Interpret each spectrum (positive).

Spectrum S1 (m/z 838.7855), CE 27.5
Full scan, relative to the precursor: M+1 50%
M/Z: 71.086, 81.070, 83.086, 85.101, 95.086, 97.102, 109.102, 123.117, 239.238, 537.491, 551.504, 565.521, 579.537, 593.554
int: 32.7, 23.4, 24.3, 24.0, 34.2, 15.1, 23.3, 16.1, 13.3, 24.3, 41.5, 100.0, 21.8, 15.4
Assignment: Level 3: TG 49:0 | C52H100O6 | [M+NH4]+. tR 21.3 min.
Peaks: 71.086 C5H11+ | 81.070 C6H9+ | 83.086 C6H11+ | 85.101 C6H13+ | 95.086 C7H11+ | 97.102 C7H13+ | 109.102 C8H13+ | 123.117 C9H15+ | 239.238 C16H31O+ | 537.491 C34H65O4+ | 551.504 C35H67O4+ | 565.521 C36H69O4+ | 579.537 C37H71O4+ | 593.554 C38H73O4+

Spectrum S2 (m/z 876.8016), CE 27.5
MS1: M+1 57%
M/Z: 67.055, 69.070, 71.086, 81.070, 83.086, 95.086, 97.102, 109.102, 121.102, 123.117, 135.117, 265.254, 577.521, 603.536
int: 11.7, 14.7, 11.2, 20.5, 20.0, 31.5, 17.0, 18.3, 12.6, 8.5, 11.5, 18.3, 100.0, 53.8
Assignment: triacylglycerol; TG 52:2; C55H102O6; [M+NH4]+. Only the total of carbons and double bonds is known. tR 21.4 min.
Peaks: 67.055 C5H7+ | 69.070 C5H9+ | 71.086 C5H11+ | 81.070 C6H9+ | 83.086 C6H11+ | 95.086 C7H11+ | 97.102 C7H13+ | 109.102 C8H13+ | 121.102 C9H13+ | 123.117 C9H15+ | 135.117 C10H15+ | 265.254 C18H33O+ | 577.521 C37H69O4+ | 603.536 C39H71O4+

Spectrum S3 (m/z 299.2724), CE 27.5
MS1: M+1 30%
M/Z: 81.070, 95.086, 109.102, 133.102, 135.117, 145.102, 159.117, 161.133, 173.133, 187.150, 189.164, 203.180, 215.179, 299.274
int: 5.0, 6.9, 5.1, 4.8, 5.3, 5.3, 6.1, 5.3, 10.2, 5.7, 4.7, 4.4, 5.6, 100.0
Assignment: Composition C22H35+; not identified further. Confidence 0.98. tR 21.3 min.
Peaks: 81.070 C6H9+ | 95.086 C7H11+ | 109.102 C8H13+ loss of C14H22 | 133.102 C10H13+ loss of C12H22 | 135.117 C10H15+ loss of C12H20 | 145.102 C11H13+ loss of C11H22 | 159.117 C12H15+ loss of C10H20 | 161.133 C12H17+ loss of C10H18 | 173.133 C13H17+ loss of C9H18 | 187.150 C14H19+ loss of C8H16 | 189.164 C14H21+ loss of C8H14 | 203.180 C15H23+ loss of C7H12 | 215.179 C16H23+ loss of C6H12 | 299.274 C22H35+ (precursor)

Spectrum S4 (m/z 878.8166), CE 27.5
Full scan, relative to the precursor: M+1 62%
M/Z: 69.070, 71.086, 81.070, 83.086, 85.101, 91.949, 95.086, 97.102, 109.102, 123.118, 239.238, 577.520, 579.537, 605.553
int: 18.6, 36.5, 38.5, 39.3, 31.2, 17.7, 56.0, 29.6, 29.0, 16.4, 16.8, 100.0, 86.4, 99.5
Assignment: Level 3: TG 52:1 | C55H104O6 | [M+NH4]+. Only the total of carbons and double bonds is known. tR 21.5 min.
Peaks: 69.070 C5H9+ | 71.086 C5H11+ | 81.070 C6H9+ | 83.086 C6H11+ | 85.101 C6H13+ | 95.086 C7H11+ | 97.102 C7H13+ | 109.102 C8H13+ | 123.118 C9H15+ | 239.238 C16H31O+ | 577.520 C37H69O4+ | 579.537 C37H71O4+ | 605.553 C39H73O4+

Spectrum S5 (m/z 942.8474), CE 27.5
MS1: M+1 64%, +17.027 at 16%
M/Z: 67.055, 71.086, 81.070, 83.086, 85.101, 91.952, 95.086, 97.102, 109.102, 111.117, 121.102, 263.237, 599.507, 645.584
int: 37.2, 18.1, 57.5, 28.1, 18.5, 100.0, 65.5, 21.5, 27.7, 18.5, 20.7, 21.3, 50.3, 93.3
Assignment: triacylglycerol; TG 57:4; C60H108O6; [M+NH4]+. tR 21.4 min.
Peaks: 67.055 C5H7+ | 71.086 C5H11+ | 81.070 C6H9+ | 83.086 C6H11+ | 85.101 C6H13+ | 95.086 C7H11+ | 97.102 C7H13+ | 109.102 C8H13+ | 111.117 C8H15+ | 121.102 C9H13+ | 263.237 C18H31O+ | 599.507 C39H67O4+ | 645.584 C42H77O4+

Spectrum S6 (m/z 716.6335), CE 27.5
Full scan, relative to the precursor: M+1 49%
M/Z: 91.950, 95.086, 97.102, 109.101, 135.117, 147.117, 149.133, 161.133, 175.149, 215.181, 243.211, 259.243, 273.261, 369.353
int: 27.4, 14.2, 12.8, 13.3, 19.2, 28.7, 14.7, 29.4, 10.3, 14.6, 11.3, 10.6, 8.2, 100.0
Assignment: cholesteryl ester; CE 22:5; C49H78O2; [M+NH4]+. Double-bond position and branching are not determined. tR 21.5 min.
Peaks: 95.086 C7H11+ | 97.102 C7H13+ | 109.101 C8H13+ | 135.117 C10H15+ | 147.117 C11H15+ | 149.133 C11H17+ | 161.133 C12H17+ | 175.149 C13H19+ | 215.181 C16H23+ | 243.211 C18H27+ | 259.243 C19H31+ | 369.353 C27H45+

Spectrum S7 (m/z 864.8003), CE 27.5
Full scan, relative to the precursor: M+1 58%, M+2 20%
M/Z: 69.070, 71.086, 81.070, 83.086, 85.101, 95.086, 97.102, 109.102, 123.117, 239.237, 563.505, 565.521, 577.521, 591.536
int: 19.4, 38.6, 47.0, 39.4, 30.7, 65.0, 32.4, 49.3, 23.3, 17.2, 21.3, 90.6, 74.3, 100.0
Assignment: [M+NH4]+ of TG 51:1, C54H102O6 (rule-based lipid annotation). Only the total of carbons and double bonds is known. tR 21.3 min.
Peaks: 69.070 C5H9+ | 71.086 C5H11+ | 81.070 C6H9+ | 83.086 C6H11+ | 85.101 C6H13+ | 95.086 C7H11+ | 97.102 C7H13+ | 109.102 C8H13+ | 123.117 C9H15+ | 239.237 C16H31O+ | 563.505 C36H67O4+ | 565.521 C36H69O4+ | 577.521 C37H69O4+ | 591.536 C38H71O4+

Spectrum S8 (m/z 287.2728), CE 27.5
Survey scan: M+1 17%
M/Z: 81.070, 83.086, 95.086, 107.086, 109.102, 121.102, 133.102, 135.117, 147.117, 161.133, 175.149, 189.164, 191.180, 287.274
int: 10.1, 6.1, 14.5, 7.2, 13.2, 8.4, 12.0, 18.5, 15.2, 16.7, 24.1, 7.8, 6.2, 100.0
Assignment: Composition C21H35+; not identified further. Confidence 0.99. tR 21.3 min.
Peaks: 81.070 C6H9+ | 83.086 C6H11+ | 95.086 C7H11+ loss of C14H24 | 107.086 C8H11+ loss of C13H24 | 109.102 C8H13+ loss of C13H22 | 121.102 C9H13+ loss of C12H22 | 133.102 C10H13+ loss of C11H22 | 135.117 C10H15+ loss of C11H20 | 147.117 C11H15+ loss of C10H20 | 161.133 C12H17+ loss of C9H18 | 175.149 C13H19+ loss of C8H16 | 189.164 C14H21+ loss of C7H14 | 191.180 C14H23+ loss of C7H12 | 287.274 C21H35+ (precursor)

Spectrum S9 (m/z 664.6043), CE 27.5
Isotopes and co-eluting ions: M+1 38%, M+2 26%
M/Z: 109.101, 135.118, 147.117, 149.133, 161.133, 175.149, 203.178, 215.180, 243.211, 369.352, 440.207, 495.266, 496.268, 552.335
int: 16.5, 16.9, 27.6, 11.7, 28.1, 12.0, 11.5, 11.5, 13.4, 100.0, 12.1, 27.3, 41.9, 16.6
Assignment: Fragments are those of a cholesteryl ester. Mass fits CE 18:3, C45H74O2, as [M+NH4]+. Double-bond position and branching are not determined. tR 21.3 min.
Peaks: 109.101 C8H13+ | 135.118 C10H15+ | 147.117 C11H15+ | 149.133 C11H17+ | 161.133 C12H17+ | 175.149 C13H19+ | 215.180 C16H23+ | 243.211 C18H27+ | 369.352 C27H45+

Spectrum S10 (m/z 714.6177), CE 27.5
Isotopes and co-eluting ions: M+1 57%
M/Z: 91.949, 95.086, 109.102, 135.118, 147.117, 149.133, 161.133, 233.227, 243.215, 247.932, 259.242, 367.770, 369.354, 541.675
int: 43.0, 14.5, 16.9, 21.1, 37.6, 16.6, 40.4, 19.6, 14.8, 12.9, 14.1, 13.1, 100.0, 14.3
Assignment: Fragments are those of a cholesteryl ester. Mass fits CE 22:6, C49H76O2, as [M+NH4]+. Double-bond position and branching are not determined. tR 21.1 min.
Peaks: 95.086 C7H11+ | 109.102 C8H13+ | 135.118 C10H15+ | 147.117 C11H15+ | 149.133 C11H17+ | 161.133 C12H17+ | 233.227 C17H29+ | 259.242 C19H31+ | 369.354 C27H45+

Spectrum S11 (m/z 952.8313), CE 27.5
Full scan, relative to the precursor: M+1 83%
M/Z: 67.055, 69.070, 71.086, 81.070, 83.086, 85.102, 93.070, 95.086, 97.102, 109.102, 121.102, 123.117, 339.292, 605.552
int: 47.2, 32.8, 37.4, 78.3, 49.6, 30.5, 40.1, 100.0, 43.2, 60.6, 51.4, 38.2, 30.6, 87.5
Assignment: triacylglycerol; TG 58:6; C61H106O6; [M+NH4]+. tR 21.1 min.
Peaks: 67.055 C5H7+ | 69.070 C5H9+ | 71.086 C5H11+ | 81.070 C6H9+ | 83.086 C6H11+ | 85.102 C6H13+ | 93.070 C7H9+ | 95.086 C7H11+ | 97.102 C7H13+ | 109.102 C8H13+ | 121.102 C9H13+ | 123.117 C9H15+ | 339.292 C21H39O3+ | 605.552 C39H73O4+

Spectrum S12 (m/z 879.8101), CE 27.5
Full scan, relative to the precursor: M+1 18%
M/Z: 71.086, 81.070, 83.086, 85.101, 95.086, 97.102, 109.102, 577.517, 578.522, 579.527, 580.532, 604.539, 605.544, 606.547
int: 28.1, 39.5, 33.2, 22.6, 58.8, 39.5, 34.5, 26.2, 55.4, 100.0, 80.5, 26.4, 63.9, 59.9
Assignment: Composition C54H107N2O6+; not identified further. This ion alone may not settle the call. Confidence 0.97. tR 21.2 min.
Peaks: 71.086 C5H11+ | 81.070 C6H9+ | 83.086 C6H11+ | 85.101 C6H13+ | 95.086 C7H11+ | 97.102 C7H13+ | 109.102 C8H13+ | 577.517 C32H69N2O6+ | 580.532 C36H70NO4+ | 605.544 C34H73N2O6+ | 606.547 C38H72NO4+

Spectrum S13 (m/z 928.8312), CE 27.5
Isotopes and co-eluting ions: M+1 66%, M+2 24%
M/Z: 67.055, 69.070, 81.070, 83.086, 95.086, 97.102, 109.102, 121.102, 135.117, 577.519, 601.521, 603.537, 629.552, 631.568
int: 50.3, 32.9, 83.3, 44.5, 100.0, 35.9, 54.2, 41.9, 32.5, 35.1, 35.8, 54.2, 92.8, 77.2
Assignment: triacylglycerol; TG 56:4; C59H106O6; [M+NH4]+. Only the total of carbons and double bonds is known. tR 21.2 min.
Peaks: 67.055 C5H7+ | 69.070 C5H9+ | 81.070 C6H9+ | 83.086 C6H11+ | 95.086 C7H11+ | 97.102 C7H13+ | 109.102 C8H13+ | 121.102 C9H13+ | 135.117 C10H15+ | 577.519 C37H69O4+ | 601.521 C39H69O4+ | 603.537 C39H71O4+ | 629.552 C41H73O4+ | 631.568 C41H75O4+

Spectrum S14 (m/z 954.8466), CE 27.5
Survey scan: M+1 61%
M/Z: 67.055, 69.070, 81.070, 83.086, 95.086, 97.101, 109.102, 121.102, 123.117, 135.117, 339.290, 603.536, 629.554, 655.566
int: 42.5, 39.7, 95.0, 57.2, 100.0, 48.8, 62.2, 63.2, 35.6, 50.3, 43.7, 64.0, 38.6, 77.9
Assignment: Level 3: TG 58:5 | C61H108O6 | [M+NH4]+. Only the total of carbons and double bonds is known. tR 21.2 min.
Peaks: 67.055 C5H7+ | 69.070 C5H9+ | 81.070 C6H9+ | 83.086 C6H11+ | 95.086 C7H11+ | 97.101 C7H13+ | 109.102 C8H13+ | 121.102 C9H13+ | 123.117 C9H15+ | 135.117 C10H15+ | 339.290 C21H39O3+ | 603.536 C39H71O4+ | 629.554 C41H73O4+ | 655.566 C43H75O4+

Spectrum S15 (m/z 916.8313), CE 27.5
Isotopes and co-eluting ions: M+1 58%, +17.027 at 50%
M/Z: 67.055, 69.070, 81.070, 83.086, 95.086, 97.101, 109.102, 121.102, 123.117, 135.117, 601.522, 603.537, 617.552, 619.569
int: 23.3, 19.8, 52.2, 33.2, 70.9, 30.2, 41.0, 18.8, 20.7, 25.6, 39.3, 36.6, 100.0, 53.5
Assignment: Lipid: TG 55:3 (C58H106O6, [M+NH4]+). tR 21.3 min.
Peaks: 67.055 C5H7+ | 69.070 C5H9+ | 81.070 C6H9+ | 83.086 C6H11+ | 95.086 C7H11+ | 97.101 C7H13+ | 109.102 C8H13+ | 121.102 C9H13+ | 123.117 C9H15+ | 135.117 C10H15+ | 601.522 C39H69O4+ | 603.537 C39H71O4+ | 617.552 C40H73O4+ | 619.569 C40H75O4+

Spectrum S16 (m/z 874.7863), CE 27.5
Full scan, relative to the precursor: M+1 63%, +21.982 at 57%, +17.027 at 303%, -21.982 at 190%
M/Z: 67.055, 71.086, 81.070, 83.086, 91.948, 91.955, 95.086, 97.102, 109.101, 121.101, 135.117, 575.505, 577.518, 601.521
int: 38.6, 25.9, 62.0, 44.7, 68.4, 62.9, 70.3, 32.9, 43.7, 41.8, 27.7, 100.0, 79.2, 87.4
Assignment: Level 3: TG 52:3 | C55H100O6 | [M+NH4]+. tR 21.4 min.
Peaks: 67.055 C5H7+ | 71.086 C5H11+ | 81.070 C6H9+ | 83.086 C6H11+ | 95.086 C7H11+ | 97.102 C7H13+ | 109.101 C8H13+ | 121.101 C9H13+ | 135.117 C10H15+ | 575.505 C37H67O4+ | 577.518 C37H69O4+ | 601.521 C39H69O4+

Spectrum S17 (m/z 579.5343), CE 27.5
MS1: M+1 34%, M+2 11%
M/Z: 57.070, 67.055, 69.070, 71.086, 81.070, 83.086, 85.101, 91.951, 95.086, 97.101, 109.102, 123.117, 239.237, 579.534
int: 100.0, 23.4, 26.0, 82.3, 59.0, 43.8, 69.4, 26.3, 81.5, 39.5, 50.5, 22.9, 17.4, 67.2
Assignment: Composition C37H71O4+; not identified further. Likely class: Glycerolipids. Confidence 1.00. tR 21.5 min.
Peaks: 57.070 C4H9+ | 67.055 C5H7+ | 69.070 C5H9+ | 71.086 C5H11+ | 81.070 C6H9+ | 83.086 C6H11+ | 85.101 C6H13+ | 95.086 C7H11+ | 97.101 C7H13+ | 109.102 C8H13+ | 123.117 C9H15+ | 239.237 C16H31O+ | 579.534 C37H71O4+ (precursor)

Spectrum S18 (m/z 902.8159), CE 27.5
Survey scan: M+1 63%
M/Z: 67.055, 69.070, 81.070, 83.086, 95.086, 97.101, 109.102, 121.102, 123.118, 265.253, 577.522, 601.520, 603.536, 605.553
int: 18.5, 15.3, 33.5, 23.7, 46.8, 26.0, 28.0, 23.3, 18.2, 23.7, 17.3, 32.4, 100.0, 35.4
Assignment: [M+NH4]+ of TG 54:3, C57H104O6 (rule-based lipid annotation). Sum composition; the individual chains are not resolved. tR 21.3 min.
Peaks: 67.055 C5H7+ | 69.070 C5H9+ | 81.070 C6H9+ | 83.086 C6H11+ | 95.086 C7H11+ | 97.101 C7H13+ | 109.102 C8H13+ | 121.102 C9H13+ | 123.118 C9H15+ | 265.253 C18H33O+ | 577.522 C37H69O4+ | 601.520 C39H69O4+ | 603.536 C39H71O4+ | 605.553 C39H73O4+

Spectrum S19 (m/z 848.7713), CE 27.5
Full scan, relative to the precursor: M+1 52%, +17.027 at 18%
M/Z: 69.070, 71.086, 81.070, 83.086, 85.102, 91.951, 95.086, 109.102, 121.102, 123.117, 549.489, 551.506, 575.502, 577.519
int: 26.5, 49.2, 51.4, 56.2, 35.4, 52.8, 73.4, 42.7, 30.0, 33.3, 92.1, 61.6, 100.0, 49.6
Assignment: triacylglycerol; TG 50:2; C53H98O6; [M+NH4]+. tR 21.1 min.
Peaks: 69.070 C5H9+ | 71.086 C5H11+ | 81.070 C6H9+ | 83.086 C6H11+ | 85.102 C6H13+ | 95.086 C7H11+ | 109.102 C8H13+ | 121.102 C9H13+ | 123.117 C9H15+ | 549.489 C35H65O4+ | 551.506 C35H67O4+ | 575.502 C37H67O4+ | 577.519 C37H69O4+

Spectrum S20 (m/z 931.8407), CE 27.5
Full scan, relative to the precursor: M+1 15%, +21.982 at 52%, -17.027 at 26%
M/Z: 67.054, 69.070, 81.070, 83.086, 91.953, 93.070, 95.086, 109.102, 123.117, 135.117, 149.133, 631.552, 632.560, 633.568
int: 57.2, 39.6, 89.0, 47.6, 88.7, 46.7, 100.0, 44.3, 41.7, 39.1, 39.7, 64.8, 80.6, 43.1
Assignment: Composition C58H111N2O6+; not identified further. This ion alone may not settle the call. Confidence 0.95. tR 21.2 min.
Peaks: 67.054 C5H7+ | 69.070 C5H9+ | 81.070 C6H9+ | 83.086 C6H11+ | 93.070 C7H9+ | 95.086 C7H11+ | 109.102 C8H13+ | 123.117 C9H15+ | 135.117 C10H15+ | 149.133 C11H17+ | 631.552 C40H73NO4+• | 632.560 C40H74NO4+ | 633.568 C40H75NO4+•

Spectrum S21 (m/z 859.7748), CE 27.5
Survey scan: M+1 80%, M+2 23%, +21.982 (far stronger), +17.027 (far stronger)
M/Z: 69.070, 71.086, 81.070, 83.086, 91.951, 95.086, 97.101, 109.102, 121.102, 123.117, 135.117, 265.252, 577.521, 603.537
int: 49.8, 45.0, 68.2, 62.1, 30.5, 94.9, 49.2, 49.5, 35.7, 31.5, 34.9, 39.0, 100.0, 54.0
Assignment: C55H103O6+; most likely C55H102O6 as [M+H]+. No structure assigned. Likely class: Glycerolipids. Confidence 0.99. tR 21.1 min.
Peaks: 69.070 C5H9+ | 71.086 C5H11+ | 81.070 C6H9+ | 83.086 C6H11+ | 95.086 C7H11+ | 97.101 C7H13+ | 109.102 C8H13+ | 121.102 C9H13+ | 123.117 C9H15+ | 135.117 C10H15+ | 265.252 C18H33O+ | 577.521 C37H69O4+ | 603.537 C39H71O4+

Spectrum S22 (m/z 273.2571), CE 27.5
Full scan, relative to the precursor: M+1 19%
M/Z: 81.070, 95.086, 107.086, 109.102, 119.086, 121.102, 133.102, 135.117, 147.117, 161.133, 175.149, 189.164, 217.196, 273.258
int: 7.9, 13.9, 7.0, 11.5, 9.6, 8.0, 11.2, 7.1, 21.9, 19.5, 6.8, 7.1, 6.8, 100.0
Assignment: Composition C20H33+; not identified further. Confidence 1.00. tR 21.3 min.
Peaks: 81.070 C6H9+ loss of C14H24 | 95.086 C7H11+ loss of C13H22 | 107.086 C8H11+ loss of C12H22 | 109.102 C8H13+ loss of C12H20 | 119.086 C9H11+ loss of C11H22 | 121.102 C9H13+ loss of C11H20 | 133.102 C10H13+ loss of C10H20 | 135.117 C10H15+ loss of C10H18 | 147.117 C11H15+ loss of C9H18 | 161.133 C12H17+ loss of C8H16 | 175.149 C13H19+ loss of C7H14 | 189.164 C14H21+ loss of C6H12 | 217.196 C16H25+ loss of C4H8 | 273.258 C20H33+ (precursor)

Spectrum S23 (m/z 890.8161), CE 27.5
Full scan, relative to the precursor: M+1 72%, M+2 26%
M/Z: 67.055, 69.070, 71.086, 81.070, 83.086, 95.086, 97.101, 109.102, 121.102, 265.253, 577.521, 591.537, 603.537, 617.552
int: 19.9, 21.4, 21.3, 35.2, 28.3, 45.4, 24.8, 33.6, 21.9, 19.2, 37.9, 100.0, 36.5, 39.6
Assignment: triacylglycerol; TG 53:2; C56H104O6; [M+NH4]+. Sum composition; the individual chains are not resolved. tR 21.3 min.
Peaks: 67.055 C5H7+ | 69.070 C5H9+ | 71.086 C5H11+ | 81.070 C6H9+ | 83.086 C6H11+ | 95.086 C7H11+ | 97.101 C7H13+ | 109.102 C8H13+ | 121.102 C9H13+ | 265.253 C18H33O+ | 577.521 C37H69O4+ | 591.537 C38H71O4+ | 603.537 C39H71O4+ | 617.552 C40H73O4+

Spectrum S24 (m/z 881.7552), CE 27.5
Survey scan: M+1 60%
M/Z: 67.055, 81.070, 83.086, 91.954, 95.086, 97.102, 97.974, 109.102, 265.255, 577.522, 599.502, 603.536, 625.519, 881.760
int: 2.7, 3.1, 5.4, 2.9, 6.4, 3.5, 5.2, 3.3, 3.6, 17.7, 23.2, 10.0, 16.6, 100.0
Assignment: C55H102NaO6+; most likely C55H102O6 as [M+Na]+. No structure assigned. Likely class: Glycerolipids. Confidence 0.93. tR 21.1 min.
Peaks: 67.055 C5H7+ | 81.070 C6H9+ | 83.086 C6H11+ | 95.086 C7H11+ | 97.102 C7H13+ | 109.102 C8H13+ | 265.255 C18H33O+ | 625.519 C39H70NaO4+ | 881.760 C55H102NaO6+ (precursor)

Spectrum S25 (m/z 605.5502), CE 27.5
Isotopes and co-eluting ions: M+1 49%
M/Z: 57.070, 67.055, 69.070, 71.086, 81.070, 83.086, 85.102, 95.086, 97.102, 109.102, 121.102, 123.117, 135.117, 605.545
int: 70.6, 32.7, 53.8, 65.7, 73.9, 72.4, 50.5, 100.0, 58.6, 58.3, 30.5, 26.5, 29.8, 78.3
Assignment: Level 4: C39H73O4+. tR 21.5 min.
Peaks: 57.070 C4H9+ | 67.055 C5H7+ | 69.070 C5H9+ | 71.086 C5H11+ | 81.070 C6H9+ | 83.086 C6H11+ | 85.102 C6H13+ | 95.086 C7H11+ | 97.102 C7H13+ | 109.102 C8H13+ | 121.102 C9H13+ | 123.117 C9H15+ | 135.117 C10H15+ | 605.545 C39H73O4+ (precursor)

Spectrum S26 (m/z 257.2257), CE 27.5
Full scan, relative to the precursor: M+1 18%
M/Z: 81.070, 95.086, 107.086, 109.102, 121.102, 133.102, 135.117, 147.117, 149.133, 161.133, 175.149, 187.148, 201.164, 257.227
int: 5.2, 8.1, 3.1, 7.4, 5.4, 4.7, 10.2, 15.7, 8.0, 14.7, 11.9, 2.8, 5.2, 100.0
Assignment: Composition C19H29+; not identified further. Confidence 1.00. tR 21.3 min.
Structure candidates, most likely first: Androstane-3,17-diol, CC12CCC3C(CCC4CC(O)CCC43C)C1CCC2O as [M+H-2H2O]+ 0.17 | CC12CCCC1C1CC=C3CC(O)CCC3(C)C1CC2 as [M+H-H2O]+ 0.09 | CC12CCCC=C1CCC1C2CCC2(C)C(O)CCC12 as [M+H-H2O]+ 0.09 | something else 0.65
Peaks: 81.070 C6H9+ loss of C13H20 | 95.086 C7H11+ loss of C12H18 | 107.086 C8H11+ loss of C11H18 | 109.102 C8H13+ loss of C11H16 | 121.102 C9H13+ loss of C10H16 | 133.102 C10H13+ loss of C9H16 | 135.117 C10H15+ loss of C9H14 | 147.117 C11H15+ loss of C8H14 | 149.133 C11H17+ loss of C8H12 | 161.133 C12H17+ loss of C7H12 | 175.149 C13H19+ loss of C6H10 | 187.148 C14H19+ loss of C5H10 | 201.164 C15H21+ loss of C4H8 | 257.227 C19H29+ (precursor)

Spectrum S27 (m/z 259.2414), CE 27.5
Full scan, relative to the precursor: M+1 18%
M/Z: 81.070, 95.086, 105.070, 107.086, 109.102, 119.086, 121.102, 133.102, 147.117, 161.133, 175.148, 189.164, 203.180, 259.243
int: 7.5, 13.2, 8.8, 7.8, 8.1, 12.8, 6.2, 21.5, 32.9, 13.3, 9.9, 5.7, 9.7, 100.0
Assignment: Composition C19H31+; not identified further. Confidence 0.95. tR 21.2 min.
Peaks: 81.070 C6H9+ loss of C13H22 | 95.086 C7H11+ loss of C12H20 | 105.070 C8H9+ loss of C11H22 | 107.086 C8H11+ loss of C11H20 | 109.102 C8H13+ loss of C11H18 | 119.086 C9H11+ loss of C10H20 | 121.102 C9H13+ loss of C10H18 | 133.102 C10H13+ loss of C9H18 | 147.117 C11H15+ loss of C8H16 | 161.133 C12H17+ loss of C7H14 | 175.148 C13H19+ loss of C6H12 | 189.164 C14H21+ loss of C5H10 | 203.180 C15H23+ loss of C4H8 | 259.243 C19H31+ (precursor)

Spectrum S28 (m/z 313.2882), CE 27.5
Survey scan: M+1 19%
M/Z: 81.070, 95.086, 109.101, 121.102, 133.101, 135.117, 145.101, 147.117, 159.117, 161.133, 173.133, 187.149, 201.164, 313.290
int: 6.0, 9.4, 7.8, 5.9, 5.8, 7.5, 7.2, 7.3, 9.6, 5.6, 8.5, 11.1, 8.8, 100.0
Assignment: Composition C23H37+; not identified further. Confidence 0.90. tR 21.2 min.
Peaks: 81.070 C6H9+ | 95.086 C7H11+ | 109.101 C8H13+ | 121.102 C9H13+ loss of C14H24 | 133.101 C10H13+ loss of C13H24 | 135.117 C10H15+ loss of C13H22 | 145.101 C11H13+ loss of C12H24 | 147.117 C11H15+ loss of C12H22 | 159.117 C12H15+ loss of C11H22 | 161.133 C12H17+ loss of C11H20 | 173.133 C13H17+ loss of C10H20 | 187.149 C14H19+ loss of C9H18 | 201.164 C15H21+ loss of C8H16 | 313.290 C23H37+ (precursor)

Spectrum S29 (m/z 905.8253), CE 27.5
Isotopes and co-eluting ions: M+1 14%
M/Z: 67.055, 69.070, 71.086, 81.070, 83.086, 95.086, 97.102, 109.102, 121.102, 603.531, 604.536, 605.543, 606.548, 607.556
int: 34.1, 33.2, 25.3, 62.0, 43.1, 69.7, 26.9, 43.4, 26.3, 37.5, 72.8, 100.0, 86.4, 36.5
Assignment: Composition C56H109N2O6+; not identified further. This ion alone may not settle the call. Confidence 0.97. tR 21.2 min.
Peaks: 67.055 C5H7+ | 69.070 C5H9+ | 71.086 C5H11+ | 81.070 C6H9+ | 83.086 C6H11+ | 95.086 C7H11+ | 97.102 C7H13+ | 109.102 C8H13+ | 121.102 C9H13+ | 603.531 C34H71N2O6+ | 604.536 C38H70NO4+ | 605.543 C38H71NO4+• | 606.548 C38H72NO4+

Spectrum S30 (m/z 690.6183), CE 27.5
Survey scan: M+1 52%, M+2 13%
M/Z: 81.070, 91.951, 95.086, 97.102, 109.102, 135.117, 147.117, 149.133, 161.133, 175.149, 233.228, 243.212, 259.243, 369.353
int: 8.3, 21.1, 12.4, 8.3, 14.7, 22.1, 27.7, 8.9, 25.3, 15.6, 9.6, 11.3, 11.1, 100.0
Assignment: [M+NH4]+ of CE 20:4, C47H76O2 (rule-based lipid annotation). Double-bond position and branching are not determined. tR 21.4 min.
Peaks: 81.070 C6H9+ | 95.086 C7H11+ | 97.102 C7H13+ | 109.102 C8H13+ | 135.117 C10H15+ | 147.117 C11H15+ | 149.133 C11H17+ | 161.133 C12H17+ | 175.149 C13H19+ | 233.228 C17H29+ | 243.212 C18H27+ | 259.243 C19H31+ | 369.353 C27H45+

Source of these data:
Acquired on: Thermo Q Exactive Orbitrap
Run type: pooled QC
Sample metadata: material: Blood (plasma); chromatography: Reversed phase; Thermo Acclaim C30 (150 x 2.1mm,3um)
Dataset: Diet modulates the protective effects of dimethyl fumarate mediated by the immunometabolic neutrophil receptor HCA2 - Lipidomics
